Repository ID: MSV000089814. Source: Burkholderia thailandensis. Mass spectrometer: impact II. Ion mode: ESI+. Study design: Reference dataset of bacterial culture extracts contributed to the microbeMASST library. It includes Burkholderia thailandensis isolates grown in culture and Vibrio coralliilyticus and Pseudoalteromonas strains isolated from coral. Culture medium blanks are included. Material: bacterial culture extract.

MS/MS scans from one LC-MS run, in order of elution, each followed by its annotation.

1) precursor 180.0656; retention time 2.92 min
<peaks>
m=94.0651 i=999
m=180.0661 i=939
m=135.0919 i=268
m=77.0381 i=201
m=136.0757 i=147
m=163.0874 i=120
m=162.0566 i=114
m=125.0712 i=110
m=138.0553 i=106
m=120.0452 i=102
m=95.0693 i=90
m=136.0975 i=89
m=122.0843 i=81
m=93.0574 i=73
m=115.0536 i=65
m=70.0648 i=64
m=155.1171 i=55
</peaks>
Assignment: C9H9NO3, seen as [M+H]+; assigned to 4-Acetamidobenzoic acid, CC(=O)Nc1ccc(C(=O)O)cc1. Likely class: Benzene and substituted derivatives. Confidence 0.96.
Structure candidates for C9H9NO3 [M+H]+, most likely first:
0.96 4-Acetamidobenzoic acid, CC(=O)Nc1ccc(C(=O)O)cc1
0.04 not listed
Assigned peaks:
77.0381 = C6H5+ phenyl
94.0651 = C6H8N+ (C3H2O3 lost)
120.0452 = C7H6NO+ (C2H4O2 lost)
136.0757 = C8H10NO+ (CO2 lost)
138.0553 = C7H8NO2+ (C2H2O lost)
180.0661 = C9H10NO3+ precursor

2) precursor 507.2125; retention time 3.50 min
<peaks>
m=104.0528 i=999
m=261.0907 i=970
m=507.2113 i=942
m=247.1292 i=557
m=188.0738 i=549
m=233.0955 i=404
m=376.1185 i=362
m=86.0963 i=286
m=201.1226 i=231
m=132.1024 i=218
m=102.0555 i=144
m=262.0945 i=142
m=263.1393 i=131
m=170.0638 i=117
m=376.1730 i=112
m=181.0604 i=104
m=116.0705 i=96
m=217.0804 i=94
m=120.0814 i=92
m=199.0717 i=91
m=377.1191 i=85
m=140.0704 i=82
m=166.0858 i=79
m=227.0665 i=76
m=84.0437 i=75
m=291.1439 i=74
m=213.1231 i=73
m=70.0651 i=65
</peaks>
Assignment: Likely formula C20H34N4O9S ([M+H]+, ion C20H35N4O9S+). Likely class: Polypeptides. Confidence 0.98.
Structure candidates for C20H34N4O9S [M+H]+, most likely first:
0.07 CSCCC(N)C(=O)NC(CCC(=O)O)C(=O)NC(CC(=O)O)C(=O)NC(CC(C)C)C(=O)O (in silico)
0.05 CCC(C)C(NC(=O)C(CC(=O)O)NC(=O)C(CCC(=O)O)NC(=O)C(N)CCSC)C(=O)O (in silico)
0.88 not listed
Assigned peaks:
70.0651 = C4H8N+
84.0437 = C4H6NO+
86.0963 = C5H12N+
102.0555 = C4H8NO2+
104.0528 = C4H10NS+
116.0705 = C5H10NO2+
120.0814 = C8H10N+
132.1024 = C6H14NO2+
140.0704 = C7H10NO2+
166.0858 = C9H12NO2+
170.0638 = C8H12NOS+
181.0604 = C8H9N2O3+
188.0738 = C8H14NO2S+
199.0717 = C8H11N2O4+
201.1226 = C9H17N2O3+
213.1231 = C10H17N2O3+
227.0665 = C9H11N2O5+
247.1292 = C10H19N2O5+
263.1393 = C14H19N2O3+
291.1439 = C13H23O7+
507.2113 = C20H35N4O9S+ precursor

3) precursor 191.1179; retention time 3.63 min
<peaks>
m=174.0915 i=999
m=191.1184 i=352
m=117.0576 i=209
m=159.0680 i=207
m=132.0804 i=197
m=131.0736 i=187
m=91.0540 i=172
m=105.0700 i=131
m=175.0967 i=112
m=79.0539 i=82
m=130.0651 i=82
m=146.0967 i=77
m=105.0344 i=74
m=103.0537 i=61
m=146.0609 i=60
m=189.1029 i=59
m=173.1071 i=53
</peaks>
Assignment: Formula C11H14N2O, ion [M+H]+. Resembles 5-methoxytryptamine (COc1ccc2[nH]cc(CCN)c2c1) but not peak for peak; possibly an isomer. The spectrum does not separate it from 2-Methyl-5-hydroxytryptamine (Cc1[nH]c2ccc(O)cc2c1CCN).
Assigned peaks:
130.0651 = C9H8N+ (C2H7NO lost)
131.0736 = C9H9N+•
132.0804 = C9H10N+ (C2H5NO lost)
159.0680 = C10H9NO+•
174.0915 = C11H12NO+ (NH3 lost)
191.1184 = C11H15N2O+ precursor

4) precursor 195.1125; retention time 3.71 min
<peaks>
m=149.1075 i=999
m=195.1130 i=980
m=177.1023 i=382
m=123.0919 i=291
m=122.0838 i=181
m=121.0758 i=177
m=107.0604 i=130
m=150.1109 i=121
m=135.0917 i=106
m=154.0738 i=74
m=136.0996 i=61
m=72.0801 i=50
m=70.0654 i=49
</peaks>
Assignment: Likely formula C10H14N2O2 ([M+H]+, ion C10H15N2O2+). Likely class: Diazines. Confidence 0.95.
Structure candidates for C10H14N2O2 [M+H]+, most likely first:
0.10 4-(5,6-dimethylpyrazin-2-yl)butanoic acid, Cc1ncc(CCCC(=O)O)nc1C
0.07 Cc1cnc(C)c(CCCC(=O)O)n1 (in silico)
0.04 Cc1cnc(CCCC(=O)O)c(C)n1 (in silico)
0.79 not listed
Assigned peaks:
70.0654 = C4H8N+ (C6H7NO2 lost)
72.0801 = C4H10N+ (C6H5NO2 lost)
107.0604 = C6H7N2+ (C4H8O2 lost)
121.0758 = C7H9N2+ (C3H6O2 lost)
122.0838 = C7H10N2+•
123.0919 = C7H11N2+ (C3H4O2 lost)
135.0917 = C8H11N2+ (C2H4O2 lost)
149.1075 = C9H13N2+ (CH2O2 lost)
177.1023 = C10H13N2O+ (H2O lost)
195.1130 = C10H15N2O2+ precursor

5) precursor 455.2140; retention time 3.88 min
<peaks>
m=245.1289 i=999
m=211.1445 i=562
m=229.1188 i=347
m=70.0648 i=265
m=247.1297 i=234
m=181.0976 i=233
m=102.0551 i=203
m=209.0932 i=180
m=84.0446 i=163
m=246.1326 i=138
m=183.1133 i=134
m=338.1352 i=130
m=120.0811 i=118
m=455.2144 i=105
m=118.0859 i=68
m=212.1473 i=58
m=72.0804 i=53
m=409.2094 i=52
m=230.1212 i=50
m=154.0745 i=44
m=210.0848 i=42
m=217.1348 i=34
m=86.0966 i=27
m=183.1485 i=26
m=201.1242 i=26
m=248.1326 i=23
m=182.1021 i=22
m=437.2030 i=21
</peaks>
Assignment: Likely formula C20H30N4O8 ([M+H]+, ion C20H31N4O8+). Likely class: Polypeptides. Confidence 0.93.
Assigned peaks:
70.0648 = C4H8N+
72.0804 = C4H10N+
84.0446 = C4H6NO+
102.0551 = C4H8NO2+
118.0859 = C5H12NO2+
120.0811 = C8H10N+
181.0976 = C9H13N2O2+
183.1133 = C9H15N2O2+
211.1445 = C11H19N2O2+
229.1188 = C10H17N2O4+
245.1289 = C14H17N2O2+
247.1297 = C10H19N2O5+
338.1352 = C15H20N3O6+ (C5H11NO2 lost)
409.2094 = C19H29N4O6+ (CH2O2 lost)
455.2144 = C20H31N4O8+ precursor

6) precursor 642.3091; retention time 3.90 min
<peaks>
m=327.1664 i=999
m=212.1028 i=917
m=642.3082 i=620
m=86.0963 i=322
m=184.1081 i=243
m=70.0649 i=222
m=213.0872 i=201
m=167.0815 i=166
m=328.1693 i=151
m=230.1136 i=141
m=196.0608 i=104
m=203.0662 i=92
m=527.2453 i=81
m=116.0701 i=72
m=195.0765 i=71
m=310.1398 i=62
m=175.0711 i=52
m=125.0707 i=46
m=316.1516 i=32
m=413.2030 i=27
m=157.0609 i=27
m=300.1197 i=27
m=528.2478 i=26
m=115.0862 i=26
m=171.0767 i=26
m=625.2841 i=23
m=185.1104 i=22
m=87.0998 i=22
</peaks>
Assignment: Likely formula C27H43N7O11 ([M+H]+, ion C27H44N7O11+). Likely class: Polypeptides. Confidence 0.98.
Assigned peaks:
70.0649 = C4H8N+
86.0963 = C5H12N+
116.0701 = C5H10NO2+
125.0707 = C6H9N2O+
167.0815 = C8H11N2O2+
175.0711 = C6H11N2O4+
184.1081 = C8H14N3O2+
195.0765 = C9H11N2O3+
196.0608 = C9H10NO4+
203.0662 = C7H11N2O5+
212.1028 = C9H14N3O3+
213.0872 = C9H13N2O4+
230.1136 = C9H16N3O4+
310.1398 = C14H20N3O5+
327.1664 = C14H23N4O5+
527.2453 = C22H35N6O9+ (C5H9NO2 lost)
642.3082 = C27H44N7O11+ precursor

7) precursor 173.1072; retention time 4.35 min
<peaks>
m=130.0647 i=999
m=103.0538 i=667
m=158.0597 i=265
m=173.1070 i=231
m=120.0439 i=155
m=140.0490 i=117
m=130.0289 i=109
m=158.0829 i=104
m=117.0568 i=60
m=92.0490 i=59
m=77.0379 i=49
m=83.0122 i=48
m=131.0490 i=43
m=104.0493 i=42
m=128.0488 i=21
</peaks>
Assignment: Composition C11H13N2+; not identified further. Confidence 0.99.
Assigned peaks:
77.0379 = C6H5+ (C5H8N2 lost)
92.0490 = C6H6N+ (C5H7N lost)
103.0538 = C8H7+ (C3H6N2 lost)
104.0493 = C7H6N+ (C4H7N lost)
130.0647 = C9H8N+ (C2H5N lost)
158.0829 = C10H10N2+•
173.1070 = C11H13N2+ precursor

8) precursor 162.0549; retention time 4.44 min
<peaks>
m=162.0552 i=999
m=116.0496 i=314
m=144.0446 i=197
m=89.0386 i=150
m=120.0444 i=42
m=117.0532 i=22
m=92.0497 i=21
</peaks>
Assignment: Likely formula C9H7NO2 ([M+H]+, ion C9H8NO2+). Confidence 1.00.
Assigned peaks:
89.0386 = C7H5+ (C2H3NO2 lost)
92.0497 = C6H6N+ (C3H2O2 lost)
116.0496 = C8H6N+ (CH2O2 lost)
120.0444 = C7H6NO+ (C2H2O lost)
144.0446 = C9H6NO+ (H2O lost)
162.0552 = C9H8NO2+ precursor

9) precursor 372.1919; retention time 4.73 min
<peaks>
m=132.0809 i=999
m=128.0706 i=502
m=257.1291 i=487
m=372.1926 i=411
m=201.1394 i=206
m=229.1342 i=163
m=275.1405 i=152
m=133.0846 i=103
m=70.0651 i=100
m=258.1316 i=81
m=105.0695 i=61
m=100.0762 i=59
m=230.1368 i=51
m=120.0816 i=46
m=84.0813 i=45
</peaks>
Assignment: Likely formula C20H25N3O4 ([M+H]+, ion C20H26N3O4+). Likely class: Carboxylic acids and derivatives. Confidence 0.94.
Assigned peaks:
70.0651 = C4H8N+
84.0813 = C5H10N+
100.0762 = C5H10NO+
105.0695 = C8H9+
120.0816 = C8H10N+
128.0706 = C6H10NO2+
132.0809 = C9H10N+
201.1394 = C13H17N2+ (C7H9NO4 lost)
229.1342 = C14H17N2O+ (C6H9NO3 lost)
257.1291 = C15H17N2O2+ (C5H9NO2 lost)
372.1926 = C20H26N3O4+ precursor

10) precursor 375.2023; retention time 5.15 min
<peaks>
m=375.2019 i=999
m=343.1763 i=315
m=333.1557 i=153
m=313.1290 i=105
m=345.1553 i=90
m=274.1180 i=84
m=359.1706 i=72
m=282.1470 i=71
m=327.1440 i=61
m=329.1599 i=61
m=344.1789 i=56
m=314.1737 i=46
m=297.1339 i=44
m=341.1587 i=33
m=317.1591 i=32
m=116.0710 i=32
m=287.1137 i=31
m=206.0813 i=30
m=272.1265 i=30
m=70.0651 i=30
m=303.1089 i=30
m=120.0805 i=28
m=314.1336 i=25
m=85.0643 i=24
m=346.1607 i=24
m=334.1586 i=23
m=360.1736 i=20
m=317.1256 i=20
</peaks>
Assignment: Likely formula C19H26N4O4 ([M+H]+, ion C19H27N4O4+). Confidence 0.93.
Assigned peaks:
70.0651 = C4H8N+
85.0643 = C5H9O+
116.0710 = C5H10NO2+
120.0805 = C8H10N+
206.0813 = C11H12NO3+ (C8H15N3O lost)
274.1180 = C14H16N3O3+ (C5H11NO lost)
282.1470 = C16H18N4O+•
287.1137 = C14H15N4O3+ (C5H12O lost)
297.1339 = C16H17N4O2+ (C3H10O2 lost)
303.1089 = C14H15N4O4+ (C5H12 lost)
313.1290 = C16H17N4O3+ (C3H10O lost)
314.1737 = C17H22N4O2+•
329.1599 = C17H21N4O3+ (C2H6O lost)
333.1557 = C16H21N4O4+ (C3H6 lost)
343.1763 = C18H23N4O3+ (CH4O lost)
345.1553 = C17H21N4O4+ (C2H6 lost)
359.1706 = C18H23N4O4+ (CH4 lost)
375.2019 = C19H27N4O4+ precursor

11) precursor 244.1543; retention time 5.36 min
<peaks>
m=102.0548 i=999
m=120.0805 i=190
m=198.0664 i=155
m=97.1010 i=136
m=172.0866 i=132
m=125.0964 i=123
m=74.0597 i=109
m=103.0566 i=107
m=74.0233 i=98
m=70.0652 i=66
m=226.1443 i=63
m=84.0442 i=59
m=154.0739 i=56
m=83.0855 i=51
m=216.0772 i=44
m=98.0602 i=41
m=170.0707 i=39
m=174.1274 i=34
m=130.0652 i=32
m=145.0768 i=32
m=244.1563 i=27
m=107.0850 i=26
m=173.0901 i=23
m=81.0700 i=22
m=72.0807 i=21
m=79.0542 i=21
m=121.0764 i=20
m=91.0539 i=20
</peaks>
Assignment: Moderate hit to 3-hydroxy-C8-homoserine lactone, O1CCC(NC(=O)CC(O)CCCCC)C1=O; C12H21NO4 as [M+H]+. The formula is firmer than the structure. Class: Carboxylic acids and derivatives.
Assigned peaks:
74.0233 = C2H4NO2+ (C10H18O2 lost)
74.0597 = C3H8NO+ (C9H14O3 lost)
79.0542 = C6H7+ (C6H15NO4 lost)
81.0700 = C6H9+ (C6H13NO4 lost)
83.0855 = C6H11+ (C6H11NO4 lost)
84.0442 = C4H6NO+ (C8H16O3 lost)
97.1010 = C7H13+ (C5H9NO4 lost)
102.0548 = C4H8NO2+ (C8H14O2 lost)
107.0850 = C8H11+ (C4H11NO4 lost)
125.0964 = C8H13O+ (C4H9NO3 lost)
226.1443 = C12H20NO3+ (H2O lost)
244.1563 = C12H22NO4+ precursor

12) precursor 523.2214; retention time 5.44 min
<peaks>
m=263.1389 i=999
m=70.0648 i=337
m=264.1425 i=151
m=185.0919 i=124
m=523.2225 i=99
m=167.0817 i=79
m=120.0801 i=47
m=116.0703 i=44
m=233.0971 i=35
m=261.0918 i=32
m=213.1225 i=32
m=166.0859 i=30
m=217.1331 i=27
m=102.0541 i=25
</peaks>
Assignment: Composition C24H35N4O7S+; not identified further. Confidence 1.00.
Assigned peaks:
70.0648 = C4H8N+
116.0703 = C5H10NO2+
120.0801 = C8H10N+
167.0817 = C8H11N2O2+
185.0919 = C8H13N2O3+
263.1389 = C14H19N2O3+
523.2225 = C24H35N4O7S+ precursor

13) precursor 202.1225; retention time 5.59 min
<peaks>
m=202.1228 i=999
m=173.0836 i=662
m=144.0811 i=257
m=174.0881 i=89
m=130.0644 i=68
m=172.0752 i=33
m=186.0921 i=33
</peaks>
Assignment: Likely formula C13H15NO ([M+H]+, ion C13H16NO+). Likely class: Quinolines and derivatives. Confidence 0.96.
Structure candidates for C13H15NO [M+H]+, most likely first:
0.10 3-methyl-2-propyl-1H-quinolin-4-one, CCCc1[nH]c2ccccc2c(=O)c1C (in silico)
0.07 2,3-diethyl-1H-quinolin-4-one, CCc1[nH]c2ccccc2c(=O)c1CC
0.05 2-butan-2-yl-1H-quinolin-4-one, CCC(C)c1cc(=O)c2ccccc2[nH]1
0.05 4-methoxy-2-propylquinoline, CCCc1cc(OC)c2ccccc2n1
0.73 not listed
Assigned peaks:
130.0644 = C9H8N+ (C4H8O lost)
144.0811 = C10H10N+ (C3H6O lost)
172.0752 = C11H10NO+ (C2H6 lost)
173.0836 = C11H11NO+•
186.0921 = C12H12NO+ (CH4 lost)
202.1228 = C13H16NO+ precursor

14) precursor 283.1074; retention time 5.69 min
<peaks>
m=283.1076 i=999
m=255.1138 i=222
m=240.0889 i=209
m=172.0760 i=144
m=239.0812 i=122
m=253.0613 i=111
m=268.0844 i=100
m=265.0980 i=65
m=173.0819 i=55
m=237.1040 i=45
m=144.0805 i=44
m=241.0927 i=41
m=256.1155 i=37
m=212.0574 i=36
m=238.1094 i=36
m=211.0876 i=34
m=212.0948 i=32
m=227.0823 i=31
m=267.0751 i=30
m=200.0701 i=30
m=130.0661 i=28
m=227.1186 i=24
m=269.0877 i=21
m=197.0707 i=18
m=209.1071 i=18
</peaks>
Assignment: Likely formula C16H14N2O3 ([M+H]+, ion C16H15N2O3+). Confidence 0.98.
Structure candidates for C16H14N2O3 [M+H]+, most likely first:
0.33 Deoxynybomycin, Cc1cc(=O)n(C)c2c3c4c(cc12)c(C)cc(=O)n4CO3
0.05 COc1cc2[nH]c3c(c2cc1-c1cnco1)CC(=O)CC3
0.04 COC1=CC(=O)c2c(ncc3c4c([nH]c23)CCCC4)C1=O
0.04 CCc1c(C)cnc2c1C(=O)c1c(C)cc(=O)[nH]c1C2=O
0.03 COc1cc2[nH]c3c(c(=O)c2cc1-c1cnco1)CCC3
0.51 not listed
Assigned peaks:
130.0661 = C9H8N+ (C7H7NO3 lost)
144.0805 = C10H10N+ (C6H5NO3 lost)
172.0760 = C11H10NO+ (C5H5NO2 lost)
197.0707 = C12H9N2O+ (C4H6O2 lost)
200.0701 = C12H10NO2+ (C4H5NO lost)
209.1071 = C14H13N2+ (C2H2O3 lost)
211.0876 = C13H11N2O+ (C3H4O2 lost)
212.0574 = C12H8N2O2+•
212.0948 = C13H12N2O+•
227.0823 = C13H11N2O2+ (C3H4O lost)
227.1186 = C14H15N2O+ (C2O2 lost)
238.1094 = C15H14N2O+•
239.0812 = C14H11N2O2+ (C2H4O lost)
240.0889 = C14H12N2O2+•
253.0613 = C14H9N2O3+ (C2H6 lost)
255.1138 = C15H15N2O2+ (CO lost)
265.0980 = C16H13N2O2+ (H2O lost)
268.0844 = C15H12N2O3+•
283.1076 = C16H15N2O3+ precursor

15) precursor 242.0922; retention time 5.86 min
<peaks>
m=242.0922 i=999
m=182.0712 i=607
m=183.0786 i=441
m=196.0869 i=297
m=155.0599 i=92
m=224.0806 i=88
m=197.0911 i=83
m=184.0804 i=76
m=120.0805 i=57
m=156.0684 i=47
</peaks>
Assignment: Likely formula C13H11N3O2 ([M+H]+, ion C13H12N3O2+). Confidence 0.98.
Assigned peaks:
155.0599 = C10H7N2+ (C3H5NO2 lost)
182.0712 = C11H8N3+ (C2H4O2 lost)
183.0786 = C11H9N3+•
196.0869 = C12H10N3+ (CH2O2 lost)
242.0922 = C13H12N3O2+ precursor

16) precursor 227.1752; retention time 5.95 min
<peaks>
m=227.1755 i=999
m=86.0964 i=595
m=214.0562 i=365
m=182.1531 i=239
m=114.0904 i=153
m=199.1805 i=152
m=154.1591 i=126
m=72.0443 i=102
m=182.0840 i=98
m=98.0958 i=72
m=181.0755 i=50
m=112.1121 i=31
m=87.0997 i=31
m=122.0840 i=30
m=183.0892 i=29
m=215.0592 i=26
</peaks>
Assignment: Composition C12H23N2O2+; not identified further. Likely class: Carboxylic acids and derivatives. Possibly formed in the source. Confidence 0.99.
Assigned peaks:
72.0443 = C3H6NO+ (C9H17NO lost)
86.0964 = C5H12N+ (C7H11NO2 lost)
98.0958 = C6H12N+ (C6H11NO2 lost)
112.1121 = C7H14N+ (C5H9NO2 lost)
114.0904 = C6H12NO+ (C6H11NO lost)
154.1591 = C10H20N+ (C2H3NO2 lost)
182.1531 = C11H20NO+ (CH3NO lost)
199.1805 = C11H23N2O+ (CO lost)
227.1755 = C12H23N2O2+ precursor

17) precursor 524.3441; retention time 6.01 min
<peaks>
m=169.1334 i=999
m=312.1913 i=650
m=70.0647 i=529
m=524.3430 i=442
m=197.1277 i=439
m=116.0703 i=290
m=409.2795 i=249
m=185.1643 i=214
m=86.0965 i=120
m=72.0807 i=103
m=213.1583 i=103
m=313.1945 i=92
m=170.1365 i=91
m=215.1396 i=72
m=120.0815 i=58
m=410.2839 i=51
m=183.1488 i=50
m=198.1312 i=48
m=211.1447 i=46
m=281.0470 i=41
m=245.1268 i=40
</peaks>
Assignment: Likely formula C26H45N5O6 ([M+H]+, ion C26H46N5O6+). Likely class: Polypeptides. Confidence 0.98.
Structure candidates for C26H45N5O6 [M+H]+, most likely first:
0.59 CC(C)CC(NC(=O)C(N)C(C)C)C(=O)N1CCCC1C(=O)NC(C(=O)N1CCCC1C(=O)O)C(C)C
0.03 CCC(C)C(NC(=O)C(N)C(C)C)C(=O)N1CCCC1C(=O)NC(C(=O)N1CCCC1C(=O)O)C(C)C (in silico)
0.38 not listed
Assigned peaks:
70.0647 = C4H8N+
72.0807 = C4H10N+
86.0965 = C5H12N+
116.0703 = C5H10NO2+
120.0815 = C8H10N+
169.1334 = C9H17N2O+
183.1488 = C10H19N2O+
185.1643 = C10H21N2O+
197.1277 = C10H17N2O2+
211.1447 = C11H19N2O2+
215.1396 = C10H19N2O3+
312.1913 = C15H26N3O4+
524.3430 = C26H46N5O6+ precursor

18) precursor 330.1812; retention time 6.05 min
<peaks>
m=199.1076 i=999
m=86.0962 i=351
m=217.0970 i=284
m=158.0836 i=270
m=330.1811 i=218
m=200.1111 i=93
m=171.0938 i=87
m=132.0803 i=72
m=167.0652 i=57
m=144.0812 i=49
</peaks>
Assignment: Best ion formula, uncertain: C18H24N3O3+. Confidence 0.55.
Assigned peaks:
86.0962 = C5H12N+
132.0803 = C9H10N+ (C9H14N2O3 lost)
144.0812 = C10H10N+ (C8H14N2O3 lost)
158.0836 = C10H10N2+•
199.1076 = C9H15N2O3+ (C9H9N lost)
217.0970 = C12H13N2O2+ (C6H11NO lost)
330.1811 = C18H24N3O3+ precursor

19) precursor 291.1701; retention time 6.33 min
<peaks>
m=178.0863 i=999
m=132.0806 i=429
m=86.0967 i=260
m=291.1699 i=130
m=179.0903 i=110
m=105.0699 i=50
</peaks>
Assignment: Likely formula C16H22N2O3 ([M+H]+, ion C16H23N2O3+). Likely class: Carboxylic acids and derivatives. Confidence 0.99.
Structure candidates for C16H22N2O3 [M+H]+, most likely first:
0.09 CCC(C)C(N)C(=O)N1Cc2ccccc2CC1C(=O)O
0.09 CC(C)CC(N)C(=O)N1Cc2ccccc2CC1C(=O)O
0.82 not listed
Assigned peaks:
86.0967 = C5H12N+
105.0699 = C8H9+ (C8H14N2O3 lost)
132.0806 = C9H10N+ (C7H13NO3 lost)
178.0863 = C10H12NO2+ (C6H11NO lost)
291.1699 = C16H23N2O3+ precursor

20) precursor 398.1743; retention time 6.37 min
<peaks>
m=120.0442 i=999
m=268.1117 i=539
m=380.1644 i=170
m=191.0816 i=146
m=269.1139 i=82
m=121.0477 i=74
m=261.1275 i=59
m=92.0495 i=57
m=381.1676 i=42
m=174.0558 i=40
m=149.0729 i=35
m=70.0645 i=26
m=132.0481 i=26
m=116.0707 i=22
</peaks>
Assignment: Likely formula C18H27N3O5S ([M+H]+, ion C18H28N3O5S+). Confidence 1.00.
Structure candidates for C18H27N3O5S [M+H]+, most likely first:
0.13 CC(C)(CO)C(O)C(=O)NCCC(=O)NCCSC(=O)c1ccccc1N (in silico)
0.03 CC(C)(CO)C(O)C(=O)NCCC(=O)NCCSC(=O)c1ccc(N)cc1 (in silico)
0.84 not listed
Assigned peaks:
92.0495 = C6H6N+
120.0442 = C7H6NO+
191.0816 = C10H11N2O2+
261.1275 = C11H21N2O3S+ (C7H7NO2 lost)
268.1117 = C12H18N3O2S+ (C6H10O3 lost)
380.1644 = C18H26N3O4S+ (H2O lost)
